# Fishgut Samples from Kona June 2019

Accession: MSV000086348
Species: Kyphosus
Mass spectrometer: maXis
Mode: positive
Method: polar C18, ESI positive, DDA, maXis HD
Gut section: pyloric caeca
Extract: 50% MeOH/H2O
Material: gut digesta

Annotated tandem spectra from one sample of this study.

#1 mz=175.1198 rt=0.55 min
> 84.0814,20 C5H10N+
> 88.0774,4
> 97.0779,4
> 98.0599,12 C5H8NO+
> 112.0877,17 C5H10N3+
> 115.0875,5 C5H11N2O+
> 116.0715,54 C5H10NO2+
> 117.0778,3
> 130.0980,100 C5H12N3O+
> 131.1009,6
> 158.0922,18 C6H12N3O2+
> 175.1198,22 C6H15N4O2+ precursor
Assignment: Composition C6H15N4O2+; not identified further. Likely class: Carboxylic acids and derivatives.

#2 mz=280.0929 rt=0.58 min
> 86.0971,9 C5H12N+
> 104.1074,39 C5H14NO+ choline
> 110.0719,6
> 146.9829,4 C2H5NaO4P+
> 148.0034,4
> 156.0774,4
> 162.1147,3
> 166.0021,9
> 184.0138,10
> 221.0190,100 C5H11NaO6P+ (*CCOP(=O)([O-])OCC(O)CO)
> 222.0228,7
> 280.0952,8 C8H20NNaO6P+ precursor
Assignment: [M+Na]+ of C8H20NO6P: Glycero-3-phosphocholine, C[N+](C)(C)CCOP(=O)([O-])OCC(O)CO.
Possible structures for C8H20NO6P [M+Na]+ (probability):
  Glycero-3-phosphocholine, C[N+](C)(C)CCOP(=O)([O-])OCC(O)CO: 93%
  other: 7%

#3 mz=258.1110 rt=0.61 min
> 86.0973,25 C5H12N+
> 98.9850,17 H4O4P+
> 104.1076,66 C5H14NO+ choline
> 105.1105,3
> 125.0005,100 C2H6O4P+
> 166.0630,12 C5H13NO3P+ (*P(=O)([O-])OCC[N+](C)(C)C)
> 184.0741,56 C5H15NO4P+ phosphocholine head group
> 185.0771,4
> 258.1108,4 C8H21NO6P+ precursor
Assignment: Putatively Glycero-3-phosphocholine (C8H20NO6P, [M+H]+): C[N+](C)(C)CCOP(=O)([O-])OCC(O)CO. (Lipids and lipid-like molecules > Glycerophospholipids)

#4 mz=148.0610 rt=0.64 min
> 84.0450,100 C4H6NO+
> 84.0816,19
> 85.0478,5
> 87.0272,3
> 91.0547,5
> 102.0554,12 C4H8NO2+
> 130.0508,4
> 133.0309,4
Assignment: [M+H]+ of C5H9NO4: glutamic acid, NC(CCC(=O)O)C(=O)O. Likely class: Carboxylic acids and derivatives.
Possible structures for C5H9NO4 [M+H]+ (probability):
  glutamic acid, NC(CCC(=O)O)C(=O)O: 97%
  other: 3%

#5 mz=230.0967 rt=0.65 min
> 95.0244,3
> 100.0216,9 C4H6NS+
> 112.0510,26 C4H6N3O+
> 116.0713,5 C5H10NO2+
> 125.0716,9 C6H9N2O+
> 127.0330,100 C5H7N2S+
> 128.0361,5
> 142.0874,4
> 143.0282,9 C5H7N2OS+
> 171.0772,5
> 186.1060,6 C8H16N3S+
> 196.0604,17
Assignment: Composition C9H16N3O2S+; not identified further. Likely class: Carboxylic acids and derivatives.

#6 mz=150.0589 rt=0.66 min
> 84.0446,100 C4H6NO+
> 85.0292,14 C4H5O2+
> 85.0476,12
> 87.0273,27 C4H7S+
> 88.0269,6
> 90.0391,7
> 102.0561,18 C4H8NO2+
> 103.0569,5
> 104.0549,12
> 105.0003,6 C3H5O2S+
> 107.0353,8
> 110.0354,22
> 133.0315,33 C5H9O2S+
> 135.0301,24
Assignment: Composition C5H12NO2S+; not identified further.

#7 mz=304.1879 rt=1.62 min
> 84.0451,9 C4H6NO+
> 84.0819,21 C5H10N+
> 86.0971,100 C5H12N+
> 102.0557,14 C4H8NO2+
> 110.0716,13 C5H8N3+
> 120.0666,9
> 120.0801,8
> 129.1021,16
> 130.0501,7 C5H8NO3+
> 136.0764,9 C8H10NO+
> 147.0782,6
> 152.0563,6 C4H10NO5+
> 157.1345,84 C8H17N2O+
> 158.1371,9
> 175.1187,10
> 183.1125,15
> 187.1442,6 C9H19N2O2+
> 215.1376,10
Assignment: Likely formula C13H25N3O5 ([M+H]+, ion C13H26N3O5+).
Possible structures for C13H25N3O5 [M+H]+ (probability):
  Ala-Ile-Thr, CCC(C)C(NC(=O)C(C)N)C(=O)NC(C(=O)O)C(C)O: 7%
  Ala-Leu-Thr, CC(C)CC(NC(=O)C(C)N)C(=O)NC(C(=O)O)C(C)O: 5%
  other: 88%

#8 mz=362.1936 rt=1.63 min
> 84.0462,8
> 84.0806,11 C5H10N+
> 86.0971,100 C5H12N+
> 87.0996,7
> 102.0558,26 C4H8NO2+
> 110.0722,18 C5H8N3+
> 120.0660,28
> 129.0668,7 C5H9N2O2+
> 129.1024,17
> 130.0509,14 C5H8NO3+
> 136.0767,10 C8H10NO+
> 140.0727,8
> 152.1052,9
> 156.0768,8 C6H10N3O2+
> 185.0900,14
> 213.0881,49 C9H13N2O4+
> 215.1395,55 C10H19N2O3+
> 231.0989,48 C9H15N2O5+
Assignment: Likely formula C15H27N3O7 ([M+H]+, ion C15H28N3O7+). Likely class: Polypeptides.

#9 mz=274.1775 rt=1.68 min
> 84.0445,6 C4H6NO+
> 84.0815,25 C5H10N+
> 86.0966,100 C5H12N+
> 102.0566,7
> 110.0227,5
> 110.0702,10
> 111.0749,7
> 112.0876,6 C5H10N3+
> 115.0880,7 C5H11N2O+
> 120.0805,11
> 129.1025,18
> 130.0863,10 C6H12NO2+
> 136.0748,7
> 147.1147,6
> 157.1339,38 C8H17N2O+
> 175.1148,7
> 215.0829,6
> 232.1434,5
Assignment: Likely formula C12H23N3O4 ([M+H]+, ion C12H24N3O4+). Likely class: Polypeptides.
Possible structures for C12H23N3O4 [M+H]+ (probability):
  Ile-Ala-Ala, CCC(C)C(N)C(=O)NC(C)C(=O)NC(C)C(=O)O: 15%
  Leu-Ala-Ala, CC(C)CC(N)C(=O)NC(C)C(=O)NC(C)C(=O)O: 11%
  other: 74%

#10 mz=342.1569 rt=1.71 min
> 83.0599,7 C4H7N2+
> 84.0807,13
> 86.0976,6
> 93.0432,4
> 110.0716,100 C5H8N3+
> 111.0748,3
> 116.0692,5
> 120.0800,4
> 129.1033,11
> 146.0597,3
> 156.0797,10
> 159.0936,6
> 175.1162,5
> 178.0616,3
> 188.0746,7
> 195.0844,4
> 324.1444,6
> 342.1612,5 C17H20N5O3+ precursor
Assignment: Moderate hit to His Trp from METLIN, NC(Cc1c[nH]cn1)C(=O)NC(Cc1c[nH]c2ccccc12)C(=O)O; C17H19N5O3 as [M+H]+. The formula is firmer than the structure. Compound class: Carboxylic acids and derivatives.

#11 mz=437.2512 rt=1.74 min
> 84.0852,6
> 86.0962,9 C5H12N+
> 110.0716,25 C5H8N3+
> 112.0524,18
> 136.0627,12 C5H6N5+
> 152.0582,19 C5H6N5O+
> 156.0775,100 C6H10N3O2+
> 157.0813,11
> 157.1339,11 C8H17N2O+
> 159.0775,7 C6H11N2O3+
> 166.0626,4 C7H8N3O2+
> 216.0905,5
> 217.1173,6
> 231.0958,4
> 235.1186,46
> 236.1259,8 C8H18N3O5+
> 253.1306,47 C11H17N4O3+
> 254.1334,10
Assignment: Likely formula C20H32N6O5 ([M+H]+, ion C20H33N6O5+).
Possible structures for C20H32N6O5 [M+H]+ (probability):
  CCC(C)C(NC(=O)C(C)N)C(=O)N1CCCC1C(=O)NC(Cc1cnc[nH]1)C(=O)O (in silico): 11%
  CC(C)CC(NC(=O)C(C)N)C(=O)N1CCCC1C(=O)NC(Cc1cnc[nH]1)C(=O)O (in silico): 7%
  other: 82%

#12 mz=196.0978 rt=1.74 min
> 84.0797,5
> 91.0546,100 C7H7+ benzyl/tropylium
> 92.0571,6
> 109.0662,10 C7H9O+ (*Cc1ccc(O)cc1)
> 110.0732,5
> 118.0658,8 C8H8N+
> 119.0494,44 C8H7O+
> 120.0552,6
> 121.0287,5 C7H5O2+
> 122.0360,7
> 136.0761,63 C8H10NO+ tyrosine immonium
> 137.0600,64 C8H9O2+
> 138.0659,10
Assignment: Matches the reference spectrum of Tyrosine methyl ester. Formula C10H13NO3, ion [M+H]+, structure COC(=O)C(N)Cc1ccc(O)cc1. Belongs to Carboxylic acids and derivatives.

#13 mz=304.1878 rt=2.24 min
> 84.0453,5 C4H6NO+
> 84.0810,11 C5H10N+
> 86.0972,8 C5H12N+
> 87.0557,5 C3H7N2O+
> 110.0721,13 C5H8N3+
> 114.0917,17 C6H12NO+
> 129.1013,5
> 130.0676,4
> 130.0872,4
> 136.0686,4
> 156.0750,4
> 159.1131,100 C7H15N2O2+
> 160.1152,10
> 187.1107,3
Assignment: Likely formula C13H25N3O5 ([M+H]+, ion C13H26N3O5+).
Possible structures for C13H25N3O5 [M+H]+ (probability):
  Ser-Val-Val, CC(C)C(NC(=O)C(NC(=O)C(N)CO)C(C)C)C(=O)O: 38%
  other: 62%

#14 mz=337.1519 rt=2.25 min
> 84.0454,11 C4H6NO+
> 84.0805,9 C5H10N+
> 86.0971,7 C5H12N+
> 101.0701,6
> 102.0545,6 C4H8NO2+
> 110.0712,21 C5H8N3+
> 115.0882,5
> 120.0811,100
> 121.0838,17
> 127.0510,7 C5H7N2O2+
> 172.0754,5
> 172.1086,5 C7H14N3O2+
> 173.0953,5
> 175.1195,13 C6H15N4O2+
> 177.1013,34
> 189.1018,8
> 215.1173,7
> 217.0995,9
Assignment: Likely formula C15H20N4O5 ([M+H]+, ion C15H21N4O5+).

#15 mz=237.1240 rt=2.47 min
> 84.0828,5
> 103.0543,11 C8H7+
> 107.0505,3
> 110.0716,5
> 120.0813,100
> 121.0859,12
> 129.1019,6
> 131.0509,4
> 149.0616,4
> 166.0880,12
Assignment: Likely formula C12H16N2O3 ([M+H]+, ion C12H17N2O3+).
Possible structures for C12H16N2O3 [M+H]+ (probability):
  2-(ethylcarbamoylamino)-3-phenylpropanoic acid, CCNC(=O)NC(Cc1ccccc1)C(=O)O: 14%
  Ala-phe, CC(N)C(=O)NC(Cc1ccccc1)C(=O)O: 11%
  beta-Ala-Phe, NCCC(=O)NC(Cc1ccccc1)C(=O)O: 5%
  other: 70%

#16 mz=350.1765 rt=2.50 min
> 84.0451,13 C4H6NO+
> 86.0971,8 C5H12N+
> 101.0711,11 C4H9N2O+
> 102.0548,6 C4H8NO2+
> 120.0798,8
> 126.0550,9 C6H8NO2+
> 128.1079,29 C7H14NO+
> 129.1041,11
> 141.1032,6 C7H13N2O+
> 143.1193,6 C7H15N2O+
> 150.0607,6
> 155.1194,6 C8H15N2O+
> 171.0777,6 C7H11N2O3+
> 173.1290,100 C8H17N2O2+
> 174.1325,11
> 183.1147,7
> 189.0861,7
> 201.1226,12
Assignment: Likely formula C14H27N3O5S ([M+H]+, ion C14H28N3O5S+). Likely class: Carboxylic acids and derivatives.
Possible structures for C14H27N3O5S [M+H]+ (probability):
  Thr-Val-Met, CSCCC(NC(=O)C(NC(=O)C(N)C(C)O)C(C)C)C(=O)O: 53%
  other: 47%

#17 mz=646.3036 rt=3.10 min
> 86.0969,9 C5H12N+
> 129.0669,18 C5H9N2O2+
> 143.0830,16 C6H11N2O2+
> 148.0612,18 C5H10NO4+
> 171.1138,8 C8H15N2O2+
> 187.0728,9
> 201.1239,17 C9H17N2O3+
> 258.1094,100 C10H16N3O5+
> 259.1121,15
> 276.1185,14 C8H16N6O5+•
> 315.1315,15
> 343.1983,28
> 371.1940,14
> 386.1682,8
> 389.2046,13
> 428.2129,14
> 499.2513,14
> 646.3026,14 C26H44N7O12+ precursor
Assignment: Likely formula C26H43N7O12 ([M+H]+, ion C26H44N7O12+).

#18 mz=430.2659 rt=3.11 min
> 86.0969,32 C5H12N+
> 126.0670,4
> 129.1024,8
> 130.0506,50 C5H8NO3+
> 136.0639,4
> 141.1039,4
> 143.1184,29 C7H15N2O+
> 147.0769,100 C5H11N2O3+
> 148.0792,5
> 157.1344,12 C8H17N2O+
> 159.0939,5
> 171.1132,30 C8H15N2O2+
> 173.1293,6 C8H17N2O2+
> 186.1247,4 C8H16N3O2+
> 200.1404,5 C9H18N3O2+
> 244.1306,4 C10H18N3O4+
> 260.1616,26 C11H22N3O4+
> 261.1607,4
Assignment: Likely formula C19H35N5O6 ([M+H]+, ion C19H36N5O6+). Likely class: Polypeptides.
Possible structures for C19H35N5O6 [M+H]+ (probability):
  CC(C)CC(NC(=O)C(NC(=O)C(C)N)C(C)C)C(=O)NC(CCC(N)=O)C(=O)O (in silico): 9%
  CCC(C)C(NC(=O)C(NC(=O)C(C)N)C(C)C)C(=O)NC(CCC(N)=O)C(=O)O (in silico): 3%
  other: 88%

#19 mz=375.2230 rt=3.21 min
> 84.0806,5 C5H10N+
> 86.0969,20 C5H12N+
> 110.0722,3
> 128.1076,8 C7H14NO+
> 129.1037,7
> 136.0755,5 C8H10NO+
> 147.1124,4
> 173.1287,100 C8H17N2O2+
> 174.1318,8
> 175.1093,11 C7H15N2O3+
> 201.1245,14 C9H17N2O3+
Assignment: Likely formula C16H30N4O6 ([M+H]+, ion C16H31N4O6+).

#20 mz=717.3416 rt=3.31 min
> 102.0555,14 C4H8NO2+
> 129.0666,29 C5H9N2O2+
> 187.0724,15 C7H11N2O4+
> 201.0878,24 C8H13N2O4+
> 258.1092,100 C10H16N3O5+
> 259.1124,12
> 315.1305,14
> 329.1470,10
> 343.1983,20
> 347.1572,10
> 371.1933,25
> 386.1685,17
> 428.2148,17
> 460.2397,14
> 471.2558,12
> 499.2511,27
> 628.2932,20 C26H42N7O11+
> 717.3416,37 C29H49N8O13+ precursor
Assignment: Likely formula C29H48N8O13 ([M+H]+, ion C29H49N8O13+). Likely class: Polypeptides.

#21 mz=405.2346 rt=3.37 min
> 84.0812,6 C5H10N+
> 86.0970,100 C5H12N+
> 110.0715,8 C5H8N3+
> 116.0710,18 C5H10NO2+
> 120.0814,20
> 129.1027,24
> 131.0822,66 C5H11N2O2+
> 132.0848,6
> 134.0817,42 C5H12NO3+
> 136.0764,9 C8H10NO+
> 144.0664,9 C6H10NO3+
> 147.1131,7 C6H15N2O2+
> 156.0782,10 C6H10N3O2+
> 157.1347,12 C8H17N2O+
> 159.0774,37 C6H11N2O3+
> 187.1440,7 C9H19N2O2+
> 229.1564,8 C11H21N2O3+
> 247.1653,9 C11H23N2O4+
Assignment: Likely formula C17H32N4O7 ([M+H]+, ion C17H33N4O7+).
Possible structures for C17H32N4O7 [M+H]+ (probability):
  COC(=O)C(NC(=O)C(CC(C)C)NC(=O)C(C)NC(=O)C(N)CO)C(C)O (in silico): 11%
  other: 89%

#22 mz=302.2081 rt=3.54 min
> 84.0813,22 C5H10N+
> 86.0970,63 C5H12N+
> 110.0723,14 C5H8N3+
> 116.0710,6 C5H10NO2+
> 120.0815,19
> 124.0867,20 C6H10N3+
> 129.1022,32
> 130.0870,9 C6H12NO2+
> 132.1015,19 C6H14NO2+
> 136.0762,11 C8H10NO+
> 143.1185,100 C7H15N2O+
> 147.1145,8
> 156.0769,6 C6H10N3O2+
> 157.1336,33 C8H17N2O+
> 170.0931,16 C7H12N3O2+
> 171.1127,11 C8H15N2O2+
> 175.1193,9
> 203.1414,10 C12H17N3+•
Assignment: Likely formula C14H27N3O4 ([M+H]+, ion C14H28N3O4+).

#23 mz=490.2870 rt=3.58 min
> 86.0972,49 C5H12N+
> 120.0810,19
> 129.1029,21
> 130.0868,32 C6H12NO2+
> 136.0765,18 C8H10NO+
> 141.0662,12 C6H9N2O2+
> 143.1184,66 C7H15N2O+
> 159.0769,21 C6H11N2O3+
> 171.1130,20 C8H15N2O2+
> 175.1099,28
> 185.0924,80 C8H13N2O3+
> 198.0878,16 C8H12N3O3+
> 201.1254,13
> 203.1033,27 C8H15N2O4+
> 242.1140,100 C10H16N3O4+
> 243.1187,12
> 260.1251,34 C10H18N3O5+
> 345.2138,17 C15H29N4O5+
Assignment: Likely formula C21H39N5O8 ([M+H]+, ion C21H40N5O8+). Likely class: Polypeptides.

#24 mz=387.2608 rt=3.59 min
> 84.0823,4
> 86.0964,22 C5H12N+
> 110.0719,9 C5H8N3+
> 118.0867,3
> 120.0812,9
> 129.1027,10
> 143.1185,100 C7H15N2O+
> 144.1209,6
> 171.1137,48 C8H15N2O2+
> 171.1501,13 C9H19N2O+
> 172.1165,7
> 173.1292,78 C8H17N2O2+
> 175.1206,3
> 185.1668,4
> 189.1240,8 C8H17N2O3+
> 201.1240,11 C9H17N2O3+
> 217.1547,24 C10H21N2O3+
> 270.1818,3
Assignment: Likely formula C18H34N4O5 ([M+H]+, ion C18H35N4O5+). Likely class: Polypeptides.
Possible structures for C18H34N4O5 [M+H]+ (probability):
  CC(N)C(=O)NC(C(=O)NC(C(=O)NC(C(=O)O)C(C)C)C(C)C)C(C)C (in silico): 4%
  CCC(C)C(NC(=O)CN)C(=O)NC(C(=O)NC(C(=O)O)C(C)C)C(C)C (in silico): 3%
  CC(C)CC(NC(=O)CN)C(=O)NC(C(=O)NC(C(=O)O)C(C)C)C(C)C (in silico): 3%
  other: 90%

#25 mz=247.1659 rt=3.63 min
> 84.0816,13 C5H10N+
> 86.0970,100 C5H12N+
> 87.1009,12
> 101.0695,6
> 103.0558,10
> 110.0735,14
> 116.0725,6
> 120.0815,46
> 129.1015,6
> 132.0795,5
> 143.1181,5 C7H15N2O+
> 146.1181,35 C7H16NO2+
> 156.0811,5
> 159.0909,5
> 169.1320,5
> 175.1194,6
> 187.1440,7 C9H19N2O2+
Assignment: Likely formula C11H22N2O4 ([M+H]+, ion C11H23N2O4+). Likely class: Carboxylic acids and derivatives.

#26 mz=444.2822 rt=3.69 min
> 86.0970,92 C5H12N+
> 115.0870,15 C5H11N2O+
> 127.0869,9 C6H11N2O+
> 141.1027,16 C7H13N2O+
> 143.0822,27 C6H11N2O2+
> 157.1337,7 C8H17N2O+
> 169.0975,14 C8H13N2O2+
> 186.1244,39 C8H16N3O2+
> 189.1241,20 C8H17N2O3+
> 197.1291,7 C10H17N2O2+
> 199.1812,18 C11H23N2O+
> 211.1449,7 C11H19N2O2+
> 215.1395,7 C10H19N2O3+
> 227.1755,9 C12H23N2O2+
> 228.1735,7
> 229.1556,100 C11H21N2O3+
> 230.1581,11
> 256.1663,26 C12H22N3O3+
Assignment: Likely formula C20H37N5O6 ([M+H]+, ion C20H38N5O6+).

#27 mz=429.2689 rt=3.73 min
> 86.0973,9 C5H12N+
> 101.0718,5 C4H9N2O+
> 120.0809,10
> 128.1071,5 C7H14NO+
> 129.1031,7
> 143.1186,4
> 173.1290,49 C8H17N2O2+
> 174.1319,4
> 183.1502,7 C10H19N2O+
> 201.1249,6 C9H17N2O3+
> 215.1399,15 C10H19N2O3+
> 229.1555,100 C11H21N2O3+
> 230.1585,14
Assignment: Likely formula C20H36N4O6 ([M+H]+, ion C20H37N4O6+).
Possible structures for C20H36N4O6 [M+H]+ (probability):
  CCC(C)C(NC(=O)C1CCCN1C(=O)C(NC(=O)C(N)C(C)O)C(C)C)C(=O)O (in silico): 7%
  CC(C)CC(NC(=O)C1CCCN1C(=O)C(NC(=O)C(N)C(C)O)C(C)C)C(=O)O (in silico): 6%
  other: 87%

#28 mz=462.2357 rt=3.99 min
> 86.0971,20 C5H12N+
> 120.0812,12
> 129.1030,6
> 130.0646,7
> 132.0822,11 C9H10N+
> 136.0761,6 C8H10NO+
> 144.0818,24 C10H10N+
> 159.0923,100 C10H11N2+
> 160.0963,13
> 170.0599,11 C11H8NO+
> 173.1293,46 C8H17N2O2+
> 185.1656,6 C10H21N2O+
> 201.1250,10 C9H17N2O3+
> 203.0816,5 C11H11N2O2+
> 229.1561,6 C11H21N2O3+
> 245.0929,70 C13H13N2O3+
> 246.0955,11
> 262.1194,12 C13H16N3O3+
Assignment: Likely formula C22H31N5O6 ([M+H]+, ion C22H32N5O6+). Likely class: Polypeptides.

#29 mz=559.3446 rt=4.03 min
> 86.0975,96 C5H12N+
> 120.0811,30
> 171.1138,38 C8H15N2O2+
> 173.1294,46 C8H17N2O2+
> 187.1434,22
> 199.1807,21 C11H23N2O+
> 201.1238,40 C9H17N2O3+
> 202.0833,22 C7H12N3O4+
> 215.1398,25 C10H19N2O3+
> 228.1360,49 C10H18N3O3+
> 229.1529,22
> 269.1614,42
> 287.1730,48 C12H23N4O4+
> 297.1559,100
> 315.1665,90 C13H23N4O5+
> 382.2436,27
> 400.2580,50 C18H34N5O5+
> 410.2398,21 C19H32N5O5+
Assignment: Likely formula C25H46N6O8 ([M+H]+, ion C25H47N6O8+).
